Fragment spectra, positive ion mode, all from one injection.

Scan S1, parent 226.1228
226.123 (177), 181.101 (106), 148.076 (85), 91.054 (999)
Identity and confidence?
Ion formula C15H16NO+; adduct and structure open. Confidence 1.00. Eluted at 548 s.
Peak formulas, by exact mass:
- 91.054: C7H7+ loss of C8H9NO
- 148.076: C9H10NO+ loss of C6H6
- 181.101: C14H13+ loss of CH3NO
- 226.123: C15H16NO+ (precursor)

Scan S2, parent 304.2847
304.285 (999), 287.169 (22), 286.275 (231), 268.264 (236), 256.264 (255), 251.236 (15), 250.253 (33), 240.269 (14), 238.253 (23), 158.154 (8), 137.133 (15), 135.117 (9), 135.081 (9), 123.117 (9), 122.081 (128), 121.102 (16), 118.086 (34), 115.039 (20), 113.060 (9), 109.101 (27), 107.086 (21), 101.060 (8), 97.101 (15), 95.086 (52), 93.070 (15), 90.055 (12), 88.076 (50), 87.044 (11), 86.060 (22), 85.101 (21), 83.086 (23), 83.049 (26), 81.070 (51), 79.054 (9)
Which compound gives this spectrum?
Likely formula C17H37NO3 ([M+H]+, ion C17H38NO3+). Confidence 0.76. Eluted at 548 s.
Structure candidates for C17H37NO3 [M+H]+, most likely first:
- N,N-bis(2-hydroxyethyl)tridecan-1-amine oxide, CCCCCCCCCCCCC[N+]([O-])(CCO)CCO, p=13%
- none of these, p=87%
Peak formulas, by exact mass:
- 81.070: C6H9+
- 83.049: C5H7O+
- 83.086: C6H11+
- 85.101: C6H13+
- 86.060: C4H8NO+
- 87.044: C4H7O2+
- 88.076: C4H10NO+
- 90.055: C3H8NO2+
- 93.070: C7H9+
- 95.086: C7H11+
- 97.101: C7H13+
- 107.086: C8H11+ loss of C9H27NO3
- 109.101: C8H13+ loss of C9H25NO3
- 118.086: C5H12NO2+ loss of C12H26O
- 121.102: C9H13+ loss of C8H25NO3
- 122.081: C4H12NO3+ loss of C13H26
- 137.133: C10H17+ loss of C7H21NO3
- 238.253: C16H32N+ loss of CH6O3
- 240.269: C16H34N+ loss of CH2O2 + H2O
- 250.253: C17H32N+ loss of 3 H2O
- 251.236: C17H31O+ loss of 2 H2O + NH3
- 256.264: C16H34NO+ loss of CH4O2
- 268.264: C17H34NO+ loss of 2 H2O
- 286.275: C17H36NO2+ loss of H2O
- 304.285: C17H38NO3+ (precursor)

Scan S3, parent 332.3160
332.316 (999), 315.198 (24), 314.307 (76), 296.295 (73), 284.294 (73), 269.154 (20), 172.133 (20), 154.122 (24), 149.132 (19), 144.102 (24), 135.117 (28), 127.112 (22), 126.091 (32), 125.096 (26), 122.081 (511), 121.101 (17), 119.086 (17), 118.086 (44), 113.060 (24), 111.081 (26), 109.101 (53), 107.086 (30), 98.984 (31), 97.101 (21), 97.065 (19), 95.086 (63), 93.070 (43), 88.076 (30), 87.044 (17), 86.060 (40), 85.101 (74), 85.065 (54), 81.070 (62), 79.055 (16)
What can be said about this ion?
Best ion formula, uncertain: C19H42NO3+. Confidence 0.60. Eluted at 579 s.
Peak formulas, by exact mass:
- 81.070: C6H9+
- 85.065: C5H9O+
- 85.101: C6H13+
- 86.060: C4H8NO+
- 88.076: C4H10NO+
- 93.070: C7H9+
- 95.086: C7H11+
- 97.101: C7H13+
- 107.086: C8H11+
- 109.101: C8H13+
- 111.081: C7H11O+
- 113.060: C6H9O2+
- 118.086: C5H12NO2+
- 122.081: C4H12NO3+
- 125.096: C8H13O+
- 126.091: C7H12NO+
- 127.112: C8H15O+
- 135.117: C10H15+ loss of C9H27NO3
- 144.102: C7H14NO2+ loss of C12H28O
- 154.122: C9H16NO+ loss of C10H26O2
- 284.294: C18H38NO+ loss of CH4O2
- 296.295: C19H38NO+ loss of 2 H2O
- 332.316: C19H42NO3+ (precursor)

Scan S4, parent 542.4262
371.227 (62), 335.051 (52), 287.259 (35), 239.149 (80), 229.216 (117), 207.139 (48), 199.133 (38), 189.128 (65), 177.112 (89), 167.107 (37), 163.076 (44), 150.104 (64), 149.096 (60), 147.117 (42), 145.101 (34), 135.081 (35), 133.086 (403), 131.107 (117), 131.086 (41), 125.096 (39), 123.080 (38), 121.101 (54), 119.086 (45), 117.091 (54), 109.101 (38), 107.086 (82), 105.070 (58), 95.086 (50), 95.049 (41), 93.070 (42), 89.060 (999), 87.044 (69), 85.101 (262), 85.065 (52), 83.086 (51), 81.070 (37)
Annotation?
Likely formula C27H56O9 ([M+NH4]+, ion C27H60NO9+). Likely class: Organooxygen compounds. Confidence 0.93. Eluted at 636 s.
Structure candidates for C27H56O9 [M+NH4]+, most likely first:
- CCCCCCCCCCCOCCOCCOCCOCCOCCOCCOCCOCCO, p=52%
- none of these, p=48%
Peak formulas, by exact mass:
- 83.086: C6H11+
- 85.065: C5H9O+
- 85.101: C6H13+
- 87.044: C4H7O2+
- 89.060: C4H9O2+
- 93.070: C7H9+
- 95.049: C6H7O+
- 95.086: C7H11+
- 105.070: C8H9+
- 107.086: C8H11+
- 117.091: C6H13O2+
- 119.086: C9H11+
- 121.101: C9H13+
- 131.086: C10H11+
- 131.107: C7H15O2+
- 133.086: C6H13O3+
- 147.117: C11H15+
- 149.096: C10H13O+
- 163.076: C10H11O2+
- 177.112: C8H17O4+
- 189.128: C13H17O+
- 207.139: C13H19O2+
- 229.216: C14H29O2+
- 239.149: C10H23O6+
- 371.227: C16H35O9+ loss of C11H25N

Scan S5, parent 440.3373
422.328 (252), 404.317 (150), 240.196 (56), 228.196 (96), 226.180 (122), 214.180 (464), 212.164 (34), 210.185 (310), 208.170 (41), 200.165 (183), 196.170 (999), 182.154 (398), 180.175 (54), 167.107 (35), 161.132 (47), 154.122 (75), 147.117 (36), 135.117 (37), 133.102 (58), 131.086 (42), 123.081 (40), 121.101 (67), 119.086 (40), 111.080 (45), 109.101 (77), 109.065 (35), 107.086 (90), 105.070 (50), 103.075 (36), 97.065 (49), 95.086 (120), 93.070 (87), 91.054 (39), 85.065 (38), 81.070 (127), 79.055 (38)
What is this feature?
Best ion formula, uncertain: C25H46NO5+. Confidence 0.89. Eluted at 604 s.
Peak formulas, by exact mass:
- 81.070: C6H9+
- 93.070: C7H9+
- 95.086: C7H11+
- 97.065: C6H9O+
- 105.070: C8H9+
- 107.086: C8H11+
- 109.101: C8H13+
- 111.080: C7H11O+
- 121.101: C9H13+
- 123.081: C8H11O+
- 131.086: C10H11+
- 133.102: C10H13+
- 154.122: C9H16NO+
- 161.132: C12H17+
- 180.175: C12H22N+
- 182.154: C11H20NO+
- 196.170: C12H22NO+
- 200.165: C11H22NO2+
- 208.170: C13H22NO+
- 210.185: C13H24NO+
- 214.180: C12H24NO2+
- 226.180: C13H24NO2+
- 228.196: C13H26NO2+
- 240.196: C14H26NO2+
- 404.317: C25H42NO3+ loss of 2 H2O
- 422.328: C25H44NO4+ loss of H2O

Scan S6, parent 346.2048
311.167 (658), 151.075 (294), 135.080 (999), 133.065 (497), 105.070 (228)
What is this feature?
Likely formula C17H28O4S ([M+NH4]+, ion C17H32NO4S+). Confidence 0.87. Eluted at 571 s.
Peak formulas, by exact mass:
- 105.070: C8H9+
- 133.065: C9H9O+
- 135.080: C9H11O+
- 151.075: C9H11O2+ loss of C8H21NO2S
- 311.167: C17H27O3S+ loss of H2O + NH3

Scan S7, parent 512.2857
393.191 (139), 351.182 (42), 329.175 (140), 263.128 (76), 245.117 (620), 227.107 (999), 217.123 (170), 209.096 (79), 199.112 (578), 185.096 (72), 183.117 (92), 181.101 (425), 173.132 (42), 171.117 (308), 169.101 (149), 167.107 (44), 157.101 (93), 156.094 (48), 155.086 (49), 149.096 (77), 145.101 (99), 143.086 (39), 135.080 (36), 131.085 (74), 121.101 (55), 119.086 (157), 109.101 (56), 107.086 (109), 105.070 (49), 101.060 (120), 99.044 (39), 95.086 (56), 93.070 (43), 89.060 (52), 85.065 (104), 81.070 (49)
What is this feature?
Likely formula C26H38O9 ([M+NH4]+, ion C26H42NO9+). Confidence 1.00. Eluted at 600 s.
Peak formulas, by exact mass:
- 81.070: C6H9+
- 85.065: C5H9O+
- 89.060: C4H9O2+
- 93.070: C7H9+
- 95.086: C7H11+
- 101.060: C5H9O2+
- 105.070: C8H9+
- 107.086: C8H11+
- 109.101: C8H13+
- 119.086: C9H11+
- 121.101: C9H13+
- 131.085: C10H11+
- 145.101: C11H13+
- 149.096: C10H13O+
- 155.086: C12H11+
- 157.101: C12H13+
- 167.107: C10H15O2+
- 169.101: C13H13+
- 171.117: C13H15+
- 173.132: C13H17+
- 181.101: C14H13+
- 183.117: C14H15+
- 185.096: C13H13O+
- 199.112: C14H15O+
- 209.096: C15H13O+
- 217.123: C14H17O2+
- 227.107: C15H15O2+
- 245.117: C15H17O3+
- 263.128: C15H19O4+
- 351.182: C19H27O6+ loss of C7H15NO3
- 393.191: C21H29O7+ loss of C5H13NO2

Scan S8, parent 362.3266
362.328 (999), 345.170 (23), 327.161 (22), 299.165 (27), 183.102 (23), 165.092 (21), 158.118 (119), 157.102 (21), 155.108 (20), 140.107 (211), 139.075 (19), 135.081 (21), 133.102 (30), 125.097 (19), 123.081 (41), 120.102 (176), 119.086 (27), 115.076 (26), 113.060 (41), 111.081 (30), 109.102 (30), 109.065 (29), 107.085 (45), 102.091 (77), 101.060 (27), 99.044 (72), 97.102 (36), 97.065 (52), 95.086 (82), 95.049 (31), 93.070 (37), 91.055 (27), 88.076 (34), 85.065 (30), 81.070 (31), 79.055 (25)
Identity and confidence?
Likely formula C20H44NO4 ([M]+, ion C20H44NO4+). Confidence 0.95. Eluted at 556 s.
Peak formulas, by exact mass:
- 79.055: C6H7+
- 81.070: C6H9+
- 85.065: C5H9O+
- 88.076: C4H10NO+
- 91.055: C7H7+
- 93.070: C7H9+
- 95.049: C6H7O+
- 95.086: C7H11+
- 97.065: C6H9O+
- 97.102: C7H13+
- 99.044: C5H7O2+
- 101.060: C5H9O2+
- 102.091: C5H12NO+
- 107.085: C8H11+
- 109.065: C7H9O+
- 109.102: C8H13+
- 111.081: C7H11O+
- 113.060: C6H9O2+
- 115.076: C6H11O2+
- 119.086: C9H11+
- 120.102: C5H14NO2+
- 123.081: C8H11O+
- 125.097: C8H13O+
- 133.102: C10H13+
- 135.081: C9H11O+
- 139.075: C8H11O2+
- 140.107: C8H14NO+
- 155.108: C9H15O2+
- 158.118: C8H16NO2+
- 362.328: C20H44NO4+ (precursor)

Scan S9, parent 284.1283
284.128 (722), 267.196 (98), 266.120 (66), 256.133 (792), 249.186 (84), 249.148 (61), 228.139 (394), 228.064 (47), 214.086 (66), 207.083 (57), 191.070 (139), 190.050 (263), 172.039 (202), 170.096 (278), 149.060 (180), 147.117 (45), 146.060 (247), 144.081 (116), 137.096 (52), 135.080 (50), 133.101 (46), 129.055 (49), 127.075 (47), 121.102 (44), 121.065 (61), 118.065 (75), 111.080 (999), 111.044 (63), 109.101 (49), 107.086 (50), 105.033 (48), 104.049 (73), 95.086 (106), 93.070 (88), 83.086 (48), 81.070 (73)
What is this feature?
Ion formula C17H18NO3+; adduct and structure open. Confidence 1.00. Eluted at 602 s.
Peak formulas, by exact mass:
- 81.070: C6H9+
- 83.086: C6H11+
- 93.070: C7H9+ loss of C10H9NO3
- 95.086: C7H11+ loss of C10H7NO3
- 104.049: C7H6N+ loss of C10H12O3
- 105.033: C7H5O+ loss of C10H13NO2
- 107.086: C8H11+ loss of C9H7NO3
- 109.101: C8H13+ loss of C9H5NO3
- 111.044: C6H7O2+ loss of C11H11NO
- 111.080: C7H11O+ loss of C10H7NO2
- 118.065: C8H8N+ loss of C9H10O3
- 121.065: C8H9O+ loss of C9H9NO2
- 121.102: C9H13+ loss of C8H5NO3
- 127.075: C7H11O2+ loss of C10H7NO
- 129.055: C6H9O3+ loss of C11H9N
- 133.101: C10H13+ loss of C7H5NO3
- 135.080: C9H11O+ loss of C8H7NO2
- 137.096: C9H13O+ loss of C8H5NO2
- 144.081: C10H10N+ loss of C7H8O3
- 146.060: C9H8NO+ loss of C8H10O2
- 147.117: C11H15+ loss of C6H3NO3
- 149.060: C9H9O2+ loss of C8H9NO
- 170.096: C12H12N+ loss of C5H6O3
- 172.039: C10H6NO2+ loss of C7H12O
- 190.050: C10H8NO3+ loss of C7H10
- 191.070: C11H11O3+ loss of C6H7N
- 214.086: C13H12NO2+ loss of C4H6O
- 228.139: C15H18NO+ loss of C2O2
- 256.133: C16H18NO2+ loss of CO
- 284.128: C17H18NO3+ (precursor)

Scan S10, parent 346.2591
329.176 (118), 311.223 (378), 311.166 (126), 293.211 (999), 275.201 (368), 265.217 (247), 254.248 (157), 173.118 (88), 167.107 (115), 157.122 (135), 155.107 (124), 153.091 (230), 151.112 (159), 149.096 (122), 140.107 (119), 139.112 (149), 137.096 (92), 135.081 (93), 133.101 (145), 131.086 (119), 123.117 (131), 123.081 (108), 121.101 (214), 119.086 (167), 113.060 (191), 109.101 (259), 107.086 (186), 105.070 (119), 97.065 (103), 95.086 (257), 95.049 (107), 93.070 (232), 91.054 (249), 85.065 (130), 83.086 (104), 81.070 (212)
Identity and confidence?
Ion formula C18H36NO5+; adduct and structure open. Likely class: Fatty Acyls. Confidence 1.00. Eluted at 558 s.
Peak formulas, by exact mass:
- 81.070: C6H9+
- 83.086: C6H11+
- 85.065: C5H9O+
- 91.054: C7H7+
- 93.070: C7H9+
- 95.049: C6H7O+
- 95.086: C7H11+
- 97.065: C6H9O+
- 105.070: C8H9+
- 107.086: C8H11+
- 109.101: C8H13+
- 113.060: C6H9O2+
- 119.086: C9H11+
- 121.101: C9H13+
- 123.081: C8H11O+
- 123.117: C9H15+
- 131.086: C10H11+
- 133.101: C10H13+
- 135.081: C9H11O+
- 137.096: C9H13O+
- 139.112: C9H15O+
- 149.096: C10H13O+ loss of C8H23NO4
- 151.112: C10H15O+ loss of C8H21NO4
- 153.091: C9H13O2+ loss of C9H23NO3
- 155.107: C9H15O2+ loss of C9H21NO3
- 157.122: C9H17O2+ loss of C9H19NO3
- 167.107: C10H15O2+ loss of C8H21NO3
- 173.118: C9H17O3+ loss of C9H19NO2
- 254.248: C16H32NO+ loss of C2H4O4
- 265.217: C17H29O2+ loss of CH7NO3
- 275.201: C18H27O2+ loss of H9NO3
- 293.211: C18H29O3+ loss of 2 H2O + NH3
- 311.223: C18H31O4+ loss of H2O + NH3

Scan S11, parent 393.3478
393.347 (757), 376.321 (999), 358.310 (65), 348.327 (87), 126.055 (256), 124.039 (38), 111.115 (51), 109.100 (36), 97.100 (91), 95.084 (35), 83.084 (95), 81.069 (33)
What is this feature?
Ion formula C24H45N2O2+; adduct and structure open. Confidence 1.00. Eluted at 618 s.
Peak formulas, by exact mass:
- 126.055: C6H8NO2+
- 348.327: C23H42NO+ loss of CH3NO
- 358.310: C24H40NO+ loss of H2O + NH3
- 376.321: C24H42NO2+ loss of NH3
- 393.347: C24H45N2O2+ (precursor)

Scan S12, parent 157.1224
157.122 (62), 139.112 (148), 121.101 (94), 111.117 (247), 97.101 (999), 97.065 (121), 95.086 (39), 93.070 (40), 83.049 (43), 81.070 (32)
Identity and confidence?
Likely formula C9H16O2 ([M+H]+, ion C9H17O2+). Likely class: Lactones. Confidence 0.98. Eluted at 588 s.
Structure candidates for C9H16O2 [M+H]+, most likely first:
- 3-Methyl-4-octanolide, CCCCC1OC(=O)CC1C, p=15%
- 4,4-dimethyl-5-propan-2-yloxolan-2-one, CC(C)C1OC(=O)CC1(C)C, p=6%
- 4-butyl-4-methyloxolan-2-one, CCCCC1(C)COC(=O)C1, p=5%
- none of these, p=74%
Peak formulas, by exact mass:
- 83.049: C5H7O+ loss of C4H10O
- 93.070: C7H9+ loss of C2H8O2
- 97.065: C6H9O+ loss of C3H8O
- 97.101: C7H13+ loss of C2H4O2
- 111.117: C8H15+ loss of CH2O2
- 121.101: C9H13+ loss of 2 H2O
- 139.112: C9H15O+ loss of H2O
- 157.122: C9H17O2+ (precursor)

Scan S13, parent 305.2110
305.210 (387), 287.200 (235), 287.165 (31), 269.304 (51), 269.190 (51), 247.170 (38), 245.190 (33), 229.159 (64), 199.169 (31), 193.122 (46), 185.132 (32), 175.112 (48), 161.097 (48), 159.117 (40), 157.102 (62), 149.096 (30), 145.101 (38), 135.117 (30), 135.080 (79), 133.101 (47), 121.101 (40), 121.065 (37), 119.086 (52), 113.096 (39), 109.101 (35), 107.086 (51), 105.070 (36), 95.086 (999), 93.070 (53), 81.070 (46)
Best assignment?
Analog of Isopetasol (CC(C)=C1CC2(C)C(=CC1=O)CCC(O)C2C); mass difference +70.0419, +C4H6O. 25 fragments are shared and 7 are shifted. Ion C19H29O3+, neutral C19H28O3. The scaffold is a hypothesis. Eluted at 570 s.
Peak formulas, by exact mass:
- 81.070: C6H9+
- 93.070: C7H9+
- 95.086: C7H11+
- 105.070: C8H9+
- 107.086: C8H11+ loss of C11H18O3
- 109.101: C8H13+ loss of C11H16O3
- 113.096: C7H13O+ loss of C12H16O2
- 119.086: C9H11+ loss of C10H18O3
- 121.065: C8H9O+ loss of C11H20O2
- 121.101: C9H13+ loss of C10H16O3
- 133.101: C10H13+ loss of C9H16O3
- 135.080: C9H11O+ loss of C10H18O2
- 135.117: C10H15+ loss of C9H14O3
- 145.101: C11H13+ loss of C8H16O3
- 149.096: C10H13O+ loss of C9H16O2
- 157.102: C12H13+ loss of C7H16O3
- 159.117: C12H15+ loss of C7H14O3
- 161.097: C11H13O+ loss of C8H16O2
- 175.112: C12H15O+ loss of C7H14O2
- 193.122: C12H17O2+ loss of C7H12O
- 229.159: C16H21O+ loss of C3H8O2
- 245.190: C17H25O+ loss of C2H4O2
- 269.190: C19H25O+ loss of 2 H2O
- 287.200: C19H27O2+ loss of H2O
- 305.210: C19H29O3+ (precursor)

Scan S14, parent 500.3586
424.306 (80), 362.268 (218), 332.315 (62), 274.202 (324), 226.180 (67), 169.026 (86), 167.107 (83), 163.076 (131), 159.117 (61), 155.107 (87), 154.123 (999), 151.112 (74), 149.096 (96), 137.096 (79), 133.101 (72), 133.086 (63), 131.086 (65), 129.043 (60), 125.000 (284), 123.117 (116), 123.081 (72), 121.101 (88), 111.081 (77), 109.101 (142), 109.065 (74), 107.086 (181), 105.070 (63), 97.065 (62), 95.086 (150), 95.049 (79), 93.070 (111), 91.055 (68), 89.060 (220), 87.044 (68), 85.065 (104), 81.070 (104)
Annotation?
Best ion formula, uncertain: C27H50NO7+. Confidence 0.72. Eluted at 599 s.
Peak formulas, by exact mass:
- 81.070: C6H9+
- 85.065: C5H9O+
- 87.044: C4H7O2+
- 91.055: C7H7+
- 93.070: C7H9+
- 95.049: C6H7O+
- 95.086: C7H11+
- 97.065: C6H9O+
- 105.070: C8H9+
- 107.086: C8H11+
- 109.065: C7H9O+
- 109.101: C8H13+
- 111.081: C7H11O+
- 121.101: C9H13+
- 123.081: C8H11O+
- 123.117: C9H15+
- 131.086: C10H11+
- 133.101: C10H13+
- 137.096: C9H13O+
- 149.096: C10H13O+
- 151.112: C10H15O+
- 154.123: C9H16NO+
- 155.107: C9H15O2+
- 159.117: C12H15+
- 163.076: C10H11O2+
- 167.107: C10H15O2+
- 226.180: C13H24NO2+
- 274.202: C14H28NO4+
- 332.315: C19H42NO3+ loss of C8H8O4
- 424.306: C24H42NO5+ loss of C3H8O2

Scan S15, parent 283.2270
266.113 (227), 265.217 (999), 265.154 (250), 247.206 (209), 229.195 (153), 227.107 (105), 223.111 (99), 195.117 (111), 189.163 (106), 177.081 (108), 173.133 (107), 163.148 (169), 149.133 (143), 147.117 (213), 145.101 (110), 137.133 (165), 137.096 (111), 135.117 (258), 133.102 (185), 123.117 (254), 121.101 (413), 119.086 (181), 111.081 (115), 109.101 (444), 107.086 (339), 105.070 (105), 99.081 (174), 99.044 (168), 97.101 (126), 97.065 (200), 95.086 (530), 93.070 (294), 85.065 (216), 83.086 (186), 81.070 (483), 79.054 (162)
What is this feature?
Ion formula C17H31O3+; adduct and structure open. Confidence 0.99. Eluted at 622 s.
Peak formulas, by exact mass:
- 79.054: C6H7+
- 81.070: C6H9+
- 83.086: C6H11+
- 85.065: C5H9O+ loss of C12H22O2
- 93.070: C7H9+ loss of C10H22O3
- 95.086: C7H11+ loss of C10H20O3
- 97.065: C6H9O+ loss of C11H22O2
- 97.101: C7H13+ loss of C10H18O3
- 99.044: C5H7O2+ loss of C12H24O
- 99.081: C6H11O+ loss of C11H20O2
- 105.070: C8H9+ loss of C9H22O3
- 107.086: C8H11+ loss of C9H20O3
- 109.101: C8H13+ loss of C9H18O3
- 111.081: C7H11O+ loss of C10H20O2
- 119.086: C9H11+ loss of C8H20O3
- 121.101: C9H13+ loss of C8H18O3
- 123.117: C9H15+ loss of C8H16O3
- 133.102: C10H13+ loss of C7H18O3
- 135.117: C10H15+ loss of C7H16O3
- 137.096: C9H13O+ loss of C8H18O2
- 137.133: C10H17+ loss of C7H14O3
- 145.101: C11H13+ loss of C6H18O3
- 147.117: C11H15+ loss of C6H16O3
- 149.133: C11H17+ loss of C6H14O3
- 163.148: C12H19+ loss of C5H12O3
- 189.163: C14H21+ loss of C3H10O3
- 229.195: C17H25+ loss of 3 H2O
- 247.206: C17H27O+ loss of 2 H2O
- 265.217: C17H29O2+ loss of H2O

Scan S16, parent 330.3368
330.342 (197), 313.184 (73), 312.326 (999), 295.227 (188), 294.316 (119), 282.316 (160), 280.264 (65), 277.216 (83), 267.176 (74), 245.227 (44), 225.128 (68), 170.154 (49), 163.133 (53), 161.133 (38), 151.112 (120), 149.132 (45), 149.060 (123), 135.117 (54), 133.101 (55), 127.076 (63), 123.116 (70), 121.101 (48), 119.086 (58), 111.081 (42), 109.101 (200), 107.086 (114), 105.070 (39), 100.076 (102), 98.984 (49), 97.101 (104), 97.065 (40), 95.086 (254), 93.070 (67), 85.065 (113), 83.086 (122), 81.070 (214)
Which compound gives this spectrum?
Likely formula C20H43NO2 ([M+H]+, ion C20H44NO2+). Confidence 0.83. Eluted at 608 s.
Peak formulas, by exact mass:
- 81.070: C6H9+
- 83.086: C6H11+
- 85.065: C5H9O+
- 93.070: C7H9+
- 95.086: C7H11+
- 97.101: C7H13+
- 100.076: C5H10NO+
- 107.086: C8H11+
- 109.101: C8H13+
- 111.081: C7H11O+
- 121.101: C9H13+
- 123.116: C9H15+
- 135.117: C10H15+ loss of C10H29NO2
- 149.132: C11H17+ loss of C9H27NO2
- 170.154: C10H20NO+ loss of C10H24O
- 282.316: C19H40N+ loss of CH4O2
- 294.316: C20H40N+ loss of 2 H2O
- 312.326: C20H42NO+ loss of H2O

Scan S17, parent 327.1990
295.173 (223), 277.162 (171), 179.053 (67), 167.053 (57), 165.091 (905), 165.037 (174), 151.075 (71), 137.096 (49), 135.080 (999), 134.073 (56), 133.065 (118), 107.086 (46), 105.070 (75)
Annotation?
Ion formula C18H31O3S+; adduct and structure open. Confidence 0.92. Eluted at 619 s.
Peak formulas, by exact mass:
- 105.070: C8H9+
- 107.086: C8H11+
- 133.065: C9H9O+ loss of C9H22O2S
- 135.080: C9H11O+ loss of C9H20O2S
- 137.096: C9H13O+ loss of C9H18O2S
- 151.075: C9H11O2+ loss of C9H20OS
- 165.037: C9H9OS+ loss of C9H22O2
- 165.091: C10H13O2+ loss of C8H18OS
- 167.053: C9H11OS+ loss of C9H20O2
- 179.053: C10H11OS+ loss of C8H20O2
- 277.162: C17H25OS+ loss of CH6O2
- 295.173: C17H27O2S+ loss of CH4O

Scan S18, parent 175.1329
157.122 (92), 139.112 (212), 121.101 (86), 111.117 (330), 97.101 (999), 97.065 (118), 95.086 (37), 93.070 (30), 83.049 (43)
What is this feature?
Likely formula C9H18O3 ([M+H]+, ion C9H19O3+). Confidence 0.96. Eluted at 589 s.
Structure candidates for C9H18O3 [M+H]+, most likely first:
- Nonanoic acid, 3-hydroxy-, (S)-, CCCCCCC(O)CC(=O)O, p=6%
- 3-hydroxy-4-methyloctanoic acid, CCCCC(C)C(O)CC(=O)O, p=5%
- none of these, p=89%
Peak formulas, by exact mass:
- 83.049: C5H7O+ loss of C4H12O2
- 97.065: C6H9O+ loss of C3H10O2
- 97.101: C7H13+ loss of C2H6O3
- 111.117: C8H15+ loss of CH2O2 + H2O
- 121.101: C9H13+ loss of 3 H2O
- 139.112: C9H15O+ loss of 2 H2O
- 157.122: C9H17O2+ loss of H2O

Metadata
Source given for the study: environmental samples
MS platform: Q Exactive
Study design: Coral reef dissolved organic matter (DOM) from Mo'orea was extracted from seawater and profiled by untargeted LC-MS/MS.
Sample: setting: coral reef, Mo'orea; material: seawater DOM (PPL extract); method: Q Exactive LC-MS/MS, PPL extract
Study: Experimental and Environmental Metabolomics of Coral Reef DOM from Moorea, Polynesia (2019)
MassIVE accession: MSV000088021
